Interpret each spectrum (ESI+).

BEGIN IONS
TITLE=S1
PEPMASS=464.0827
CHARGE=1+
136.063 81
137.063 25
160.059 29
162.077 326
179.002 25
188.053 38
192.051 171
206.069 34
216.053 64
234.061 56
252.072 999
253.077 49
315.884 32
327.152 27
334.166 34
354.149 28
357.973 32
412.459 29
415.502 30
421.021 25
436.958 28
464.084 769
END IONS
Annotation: C14H18N5O11P, [M+H]+: 2-[[9-[(2S,3S,4R,5R)-3,4-dihydroxy-5-(phosphonooxymethyl)oxolan-2-yl]purin-6-yl]amino]butanedioic acid or an isomer (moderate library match). O=C(O)CC(Nc1ncnc2c1ncn2C1OC(COP(=O)(O)O)C(O)C1O)C(=O)O. (Nucleosides, nucleotides, and analogues > Purine nucleotides). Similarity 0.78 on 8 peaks. Observed at 1.5 min.

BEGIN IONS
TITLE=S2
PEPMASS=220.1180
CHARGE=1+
90.055 171 C3H8NO2+
95.050 7 C6H7O+
98.025 18
103.074 11
113.058 5
116.035 19 C4H6NO3+ (*C(=O)NCCC(=O)O)
124.077 24
130.084 6
142.090 15
160.098 15 C7H14NO3+ (*CNC(=O)C(O)C(C)(C)CO)
166.089 6
174.112 16 C8H16NO3+ (loss of CH2O2)
177.000 5
184.097 62 C9H14NO3+ (loss of 2 H2O)
185.102 11
202.108 154 C9H16NO4+ (loss of H2O)
203.114 14
220.118 999 C9H18NO5+ (precursor)
END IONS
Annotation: [M+H]+, C9H17NO5, CC(C)(CO)C(O)C(=O)NCCC(=O)O, pantothenic acid [level 2]. Belongs to Organic oxygen compounds > Organooxygen compounds. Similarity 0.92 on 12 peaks. Observed at 1.7 min.

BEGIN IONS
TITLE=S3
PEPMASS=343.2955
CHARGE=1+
82.024 85
109.067 58
163.148 77 C12H19+
177.056 77
183.181 82
206.881 61
213.166 77
221.999 64
227.958 77
231.101 64
240.233 999 C15H30NO+
246.938 58
292.986 64
297.138 69
298.951 66
300.121 77
301.122 125
321.951 85
325.283 88 C19H37N2O2+ (loss of H2O)
332.891 85
341.126 90
343.294 367 C19H39N2O3+ (precursor)
END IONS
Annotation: Ion formula C19H39N2O3+; adduct and structure open. Estimated probability 0.96. Observed at 3.1 min.

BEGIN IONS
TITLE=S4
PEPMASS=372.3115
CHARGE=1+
85.029 240 C4H5O2+
86.034 15
117.072 18
129.068 18
136.061 14 C4H10NO4+
144.048 23
144.109 15
182.835 18
184.992 17
229.212 14
263.922 15
266.905 12
282.078 15
290.056 15
313.238 85 C18H33O4+ (loss of C3H9N)
314.254 33
318.915 20
330.901 12
334.811 14
334.863 16
347.184 14
372.311 999 C21H42NO4+ (precursor)
END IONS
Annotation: Ion formula C21H42NO4+; adduct and structure open. Likely class: Fatty Acyls. Estimated probability 0.97. Observed at 3.9 min.

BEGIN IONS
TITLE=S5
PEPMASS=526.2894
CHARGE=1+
93.070 66 C7H9+
95.088 39
107.087 39
115.055 33
140.068 26
147.118 44 C11H15+
173.022 44
195.042 26
199.149 46 C15H19+
293.968 33
307.030 27
314.941 27
361.269 28
364.995 29
385.273 999 C25H37O3+
386.277 281
387.274 42
420.431 27
454.892 39
481.239 43 C25H38O7P+ (loss of C2H7N)
524.279 74
526.293 316 C27H45NO7P+ (precursor)
END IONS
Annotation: Ion formula C27H45NO7P+; adduct and structure open. Likely class: Glycerophospholipids. Estimated probability 0.99. Observed at 3.9 min.

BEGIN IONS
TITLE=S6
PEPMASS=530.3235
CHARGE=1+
119.085 57 C9H11+
149.092 35
160.920 38
165.069 36
182.869 38
216.066 55 C12H10NO3+
300.840 42
327.827 36
352.883 37
358.312 70 C24H40NO+
361.266 41
365.698 36
367.148 38
389.306 425 C25H41O3+
390.285 49
391.304 39
430.037 54
443.395 36
512.309 73
513.317 52
515.350 37
530.324 999 C27H49NO7P+ (precursor)
END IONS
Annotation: [M+H]+ of LPE 22:4, C27H48NO7P (rule-based lipid annotation). Observed at 4.7 min.

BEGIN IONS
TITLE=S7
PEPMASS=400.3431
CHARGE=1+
85.028 149 C4H5O2+
101.099 19
111.082 14 C7H11O+
123.122 16
137.059 10 C8H9O2+
144.104 12
199.076 9
230.928 15
231.026 9
271.147 10
272.160 9
279.977 13
297.856 12
299.161 28
300.176 16
325.230 11
328.940 12
336.797 18
341.271 24 C20H37O4+ (loss of C3H9N)
345.879 10
372.691 21
400.343 999 C23H46NO4+ (precursor)
END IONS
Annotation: Ion formula C23H46NO4+; adduct and structure open. Likely class: Fatty Acyls. Estimated probability 0.99. Observed at 4.8 min.

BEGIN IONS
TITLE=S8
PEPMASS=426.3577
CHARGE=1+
79.020 14
79.055 19 C6H7+
85.029 189 C4H5O2+
125.100 12
127.108 13
144.102 27 C7H14NO2+
149.130 24
167.147 13
223.208 13 C15H27O+
283.194 15
303.124 14
327.683 13
332.905 15
357.110 15
365.057 15
367.295 20
376.883 16
379.015 17
387.989 16
409.306 13
424.284 15
426.358 999 C25H48NO4+ (precursor)
END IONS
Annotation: Ion formula C25H48NO4+; adduct and structure open. Likely class: Fatty Acyls. Estimated probability 0.93. Observed at 5.0 min.

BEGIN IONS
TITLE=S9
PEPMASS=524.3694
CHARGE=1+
88.026 31
107.055 39
112.027 51
124.996 82
163.909 34
184.074 999 C5H15NO4P+
275.081 43
287.041 37
304.938 33
339.292 32
393.367 31
434.998 41
439.012 39
447.168 38
451.770 31
453.796 38
454.192 33
458.919 31
462.800 32
516.358 36
522.354 108
524.375 865 C26H55NO7P+ (precursor)
END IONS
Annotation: Ion formula C26H55NO7P+; adduct and structure open. Likely class: Glycerophospholipids. Estimated probability 0.98. Observed at 5.2 min.

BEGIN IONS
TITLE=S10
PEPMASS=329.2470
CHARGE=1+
93.070 38 C7H9+
95.086 30 C7H11+
119.085 54 C9H11+
121.101 47 C9H13+
131.085 47 C10H11+
133.102 61 C10H13+
145.102 66 C11H13+
149.132 31 C11H17+
159.117 65 C12H15+
161.131 33 C12H17+
163.147 38 C12H19+
173.137 31
175.149 30 C13H19+
189.127 33 C13H17O+
193.123 45 C12H17O2+
201.125 34
201.164 29 C15H21+
207.139 31 C13H19O2+
293.227 39 C22H29+ (loss of 2 H2O)
311.236 112 C22H31O+ (loss of H2O)
312.239 36
329.247 999 C22H33O2+ (precursor)
END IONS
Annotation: Ion formula C22H33O2+; adduct and structure open. Estimated probability 1.00. Observed at 6.8 min.

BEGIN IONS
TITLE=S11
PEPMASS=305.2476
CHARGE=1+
81.070 83 C6H9+
93.069 78 C7H9+
95.085 50 C7H11+
109.099 41
121.100 66
133.101 83 C10H13+
135.080 48 C9H11O+
135.115 68
137.132 51 C10H17+
147.115 57 C11H15+
167.109 47
175.111 54 C12H15O+
181.122 45 C11H17O2+
193.123 62 C12H17O2+
203.144 44 C14H19O+
207.137 81 C13H19O2+ (loss of C7H14)
221.153 111 C14H21O2+ (loss of C6H12)
223.167 50
235.170 63 C15H23O2+ (loss of C5H10)
259.205 51 C18H27O+ (loss of C2H6O)
287.239 148 C20H31O+ (loss of H2O)
305.247 999 C20H33O2+ (precursor)
END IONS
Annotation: Ion formula C20H33O2+; adduct and structure open. Likely class: Fatty Acyls. Estimated probability 1.00. Observed at 7.0 min.

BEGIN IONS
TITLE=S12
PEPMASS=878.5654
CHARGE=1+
86.097 33
125.000 21
184.074 999 C5H15NO4P+
185.075 60
186.075 25
283.023 32
568.331 21
860.481 21
878.572 478 C52H81NO8P+ (precursor)
END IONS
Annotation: Fragments are those of a phosphatidylcholine. Mass fits PC 44:12, C52H80NO8P, as [M+H]+. Observed at 10.1 min.

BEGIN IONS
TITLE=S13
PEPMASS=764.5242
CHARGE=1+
87.044 28
125.000 51 C2H6O4P+
184.073 999 C5H15NO4P+
185.077 95
186.080 23
239.236 41 C16H31O+
313.269 33
577.523 99
623.507 566 C41H67O4+
624.512 219
625.512 27
701.954 20
760.588 93
761.585 214
762.525 53
762.598 330
764.521 384 C43H75NO8P+ (precursor)
END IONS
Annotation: Ion formula C43H75NO8P+; adduct and structure open. Likely class: Glycerophospholipids. Estimated probability 0.99. Observed at 11.1 min.

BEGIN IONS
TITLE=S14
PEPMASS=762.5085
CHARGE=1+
87.045 23
101.070 21
124.998 77
164.008 47
184.074 999 C5H15NO4P+
203.187 21
339.293 22
577.518 71 C37H69O4+
621.485 105
622.487 45
623.505 132 C41H67O4+
624.505 58
719.471 43
720.474 34
760.363 31
760.589 293
762.502 289 C43H73NO8P+ (precursor)
END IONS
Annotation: Ion formula C43H73NO8P+; adduct and structure open. Likely class: Glycerophospholipids. Estimated probability 0.98. Observed at 11.2 min.

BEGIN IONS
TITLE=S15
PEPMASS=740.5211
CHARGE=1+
161.133 22
184.074 46
203.180 35
239.240 24
282.282 21
299.058 36
313.273 184 C19H37O3+
314.271 26
330.280 38
367.286 35
503.115 27
599.502 999 C39H67O4+
600.507 430
601.503 60
740.522 674 C41H75NO8P+ (precursor)
END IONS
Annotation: PE 36:4, C41H74NO8P, [M+H]+; phosphatidylethanolamine by its class-specific fragments. Observed at 11.3 min.

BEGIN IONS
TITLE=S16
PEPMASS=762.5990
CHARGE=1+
86.098 31
101.069 35
104.106 25
124.999 41 C2H6O4P+
147.124 28
184.010 20
184.074 999 C5H15NO4P+
185.077 57
339.282 42
340.290 31
577.520 53 C37H69O4+
623.503 27
624.492 20
624.528 25
625.518 129
759.603 34
760.081 23
760.582 302
762.594 192 C42H85NO8P+ (precursor)
END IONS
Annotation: PC 34:0, C42H84NO8P, [M+H]+; phosphatidylcholine by its class-specific fragments. Sum composition; the individual chains are not resolved. Observed at 11.5 min.

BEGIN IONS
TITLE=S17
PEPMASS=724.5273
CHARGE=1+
93.068 42
119.085 44 C9H11+
135.113 47
169.089 43
184.071 73
264.264 125
266.283 101 C18H36N+
279.261 65
330.284 39
331.283 41 C19H39O4+
361.272 999 C23H37O3+
362.273 117
364.263 455
365.266 40
484.279 105 C25H43NO6P+
485.289 65
548.542 113 C36H70NO2+
583.508 350 C39H67O3+
584.523 134
685.458 44
710.596 188
724.529 846 C41H75NO7P+ (precursor)
END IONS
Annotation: Ion formula C41H75NO7P+; adduct and structure open. Likely class: Glycerophospholipids. Estimated probability 0.99. Observed at 11.7 min.

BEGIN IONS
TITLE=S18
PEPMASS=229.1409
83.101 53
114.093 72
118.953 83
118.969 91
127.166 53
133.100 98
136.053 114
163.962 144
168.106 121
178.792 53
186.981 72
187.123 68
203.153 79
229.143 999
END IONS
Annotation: Unknown. Observed at 12.2 min.

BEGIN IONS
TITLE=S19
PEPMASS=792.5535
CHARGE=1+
119.084 31
137.133 21
184.073 440 C5H15NO4P+
185.076 40
267.273 32
341.306 40
385.272 22
603.536 55 C39H71O4+
604.537 23
605.549 60 C39H73O4+
606.543 42 C38H72NO4+
651.534 999 C43H71O4+
652.539 433
653.553 72 C43H73O4+
654.552 20
788.522 28
788.614 162
789.624 145
790.067 20
790.542 39
790.626 68
792.553 821 C45H79NO8P+ (precursor)
END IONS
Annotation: Ion formula C45H79NO8P+; adduct and structure open. Likely class: Glycerophospholipids. Estimated probability 0.99. Observed at 12.2 min.

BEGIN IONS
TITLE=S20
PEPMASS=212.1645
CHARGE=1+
86.098 83
124.110 68
130.086 984 C6H12NO2+ (loss of C6H10)
131.086 73 C10H11+ (loss of C2H11NO2)
155.106 27
164.931 51
169.978 93
172.957 80
184.085 61
195.130 46
212.164 999 C12H22NO2+ (precursor)
END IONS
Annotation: Likely formula C12H21NO2 ([M+H]+, ion C12H22NO2+). Estimated probability 0.91. Observed at 14.5 min.
Chance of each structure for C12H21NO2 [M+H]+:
  cyclohexyl piperidine-1-carboxylate, O=C(OC1CCCCC1)N1CCCCC1 (0.10)
  not listed (0.90)

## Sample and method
Organism: Mus musculus
MS platform: Bruker impact HD (Q-TOF)
Preparation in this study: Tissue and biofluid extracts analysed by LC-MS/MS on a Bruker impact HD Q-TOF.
Time: embryonic day 17.5
Study: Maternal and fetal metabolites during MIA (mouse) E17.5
Tags: Microbiome, pregnancy, fetomaternal
Repository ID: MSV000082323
